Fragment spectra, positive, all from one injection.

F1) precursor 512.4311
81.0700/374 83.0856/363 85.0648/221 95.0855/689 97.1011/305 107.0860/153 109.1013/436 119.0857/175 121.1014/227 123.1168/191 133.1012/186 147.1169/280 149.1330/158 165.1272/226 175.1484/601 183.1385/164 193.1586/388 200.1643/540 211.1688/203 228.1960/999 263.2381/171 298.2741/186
The ion is C30H58NO5+. RT 12.0 min.
Annotated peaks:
  81.0700 C6H9+
  83.0856 C6H11+
  85.0648 C5H9O+
  95.0855 C7H11+
  97.1011 C7H13+
  107.0860 C8H11+
  109.1013 C8H13+
  119.0857 C9H11+
  121.1014 C9H13+
  123.1168 C9H15+
  133.1012 C10H13+
  147.1169 C11H15+
  149.1330 C11H17+
  165.1272 C11H17O+
  175.1484 C13H19+
  183.1385 C11H19O2+
  193.1586 C13H21O+
  200.1643 C11H22NO2+
  211.1688 C13H23O2+
  228.1960 C13H26NO2+
  298.2741 C18H36NO2+

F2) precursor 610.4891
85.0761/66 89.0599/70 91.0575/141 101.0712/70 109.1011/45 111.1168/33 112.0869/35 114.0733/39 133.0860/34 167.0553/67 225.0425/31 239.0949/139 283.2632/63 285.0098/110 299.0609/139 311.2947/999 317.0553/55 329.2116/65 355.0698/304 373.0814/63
Likely formula C32H64O9 ([M+NH4]+, ion C32H68NO9+). RT 12.0 min.
Annotated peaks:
  109.1011 C8H13+
  167.0553 C5H11O6+
  283.2632 C18H35O2+
  311.2947 C20H39O2+
  329.2116 C21H29O3+
Structure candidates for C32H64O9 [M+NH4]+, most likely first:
  52% CCCCCCCCCCCCCCCCCC(=O)OCCOCCOCCOCCOCCOCCOCCO
  48% none of these

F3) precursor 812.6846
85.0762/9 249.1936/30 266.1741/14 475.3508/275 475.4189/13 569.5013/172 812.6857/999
No annotation. RT 12.0 min.

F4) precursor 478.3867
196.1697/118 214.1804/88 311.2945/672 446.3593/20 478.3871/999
No annotation. RT 12.0 min.

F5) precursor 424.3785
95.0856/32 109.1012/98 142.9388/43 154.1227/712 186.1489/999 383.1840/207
Likely formula C26H49NO3 ([M+H]+, ion C26H50NO3+). RT 12.0 min.
Annotated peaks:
  109.1012 C8H13+
  154.1227 C9H16NO+
  186.1489 C10H20NO2+

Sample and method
Instrument: Q Exactive
Method: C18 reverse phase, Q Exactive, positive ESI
Run type: blank
Data set: Lab ETNP 2017 and 2018
Tags: DOM, marine metabolomes
